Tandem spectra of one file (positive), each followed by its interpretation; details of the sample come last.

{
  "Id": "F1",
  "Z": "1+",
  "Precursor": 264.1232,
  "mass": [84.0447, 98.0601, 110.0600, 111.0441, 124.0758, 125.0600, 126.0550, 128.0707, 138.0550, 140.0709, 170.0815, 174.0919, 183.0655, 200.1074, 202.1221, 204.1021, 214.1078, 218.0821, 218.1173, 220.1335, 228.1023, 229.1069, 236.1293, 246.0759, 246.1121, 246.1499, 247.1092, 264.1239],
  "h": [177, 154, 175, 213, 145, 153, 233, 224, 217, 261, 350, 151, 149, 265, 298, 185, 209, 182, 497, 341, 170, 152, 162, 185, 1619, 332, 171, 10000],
  "label": ["C4H6NO+", "C5H8NO+", "C6H8NO+", "C6H7O2+", "C7H10NO+", "C7H9O2+", "C6H8NO2+", "C6H10NO2+", "C7H8NO2+", "C7H10NO2+", "C8H12NO3+", "C11H12NO+", "C9H11O4+", "C13H14NO+", "C13H16NO+", "C12H14NO2+", "C10H16NO4+", "C12H12NO3+", "C13H16NO2+", "C13H18NO2+", "C14H14NO2+", "", "C13H18NO3+", "", "C14H16NO3+", "", "", "C14H18NO4+ precursor"]
}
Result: The ion is C14H18NO4+. Confidence 1.00. Eluted at 1.7 min.

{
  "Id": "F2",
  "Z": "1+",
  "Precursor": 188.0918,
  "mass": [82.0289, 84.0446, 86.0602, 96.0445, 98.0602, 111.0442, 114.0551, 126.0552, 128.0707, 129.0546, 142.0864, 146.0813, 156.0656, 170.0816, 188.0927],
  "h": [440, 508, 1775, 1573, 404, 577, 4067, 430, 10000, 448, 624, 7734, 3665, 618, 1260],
  "label": ["C4H4NO+", "C4H6NO+", "C4H8NO+", "C5H6NO+", "C5H8NO+", "C6H7O2+", "C5H8NO2+", "C6H8NO2+", "C6H10NO2+", "C6H9O3+", "C7H12NO2+", "C6H12NO3+", "C7H10NO3+", "C8H12NO3+", "C8H14NO4+ precursor"]
}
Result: The ion is C8H14NO4+. Class: Organooxygen compounds. Confidence 1.00. Eluted at 1.5 min.

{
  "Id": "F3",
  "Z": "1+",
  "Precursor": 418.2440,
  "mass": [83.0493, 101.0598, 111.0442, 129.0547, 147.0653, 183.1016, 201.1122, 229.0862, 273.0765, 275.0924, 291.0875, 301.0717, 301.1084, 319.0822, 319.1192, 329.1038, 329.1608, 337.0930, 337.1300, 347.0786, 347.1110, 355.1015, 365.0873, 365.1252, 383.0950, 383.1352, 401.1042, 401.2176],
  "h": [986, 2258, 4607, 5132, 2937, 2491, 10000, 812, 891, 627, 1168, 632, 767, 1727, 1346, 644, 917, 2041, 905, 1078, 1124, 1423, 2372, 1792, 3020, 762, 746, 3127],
  "label": ["C5H7O+", "C5H9O2+", "C6H7O2+", "C6H9O3+", "C6H11O4+", "C10H15O3+", "C10H17O4+", "C14H13O3+", "", "", "", "", "", "", "", "", "C16H25O7+", "", "", "", "", "", "", "", "", "", "", "C20H33O8+"]
}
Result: The ion is C20H36NO8+. Confidence 1.00. Eluted at 1.5 min.

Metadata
Source given for the study: environmental samples
Mass spectrometer: Q Exactive
Study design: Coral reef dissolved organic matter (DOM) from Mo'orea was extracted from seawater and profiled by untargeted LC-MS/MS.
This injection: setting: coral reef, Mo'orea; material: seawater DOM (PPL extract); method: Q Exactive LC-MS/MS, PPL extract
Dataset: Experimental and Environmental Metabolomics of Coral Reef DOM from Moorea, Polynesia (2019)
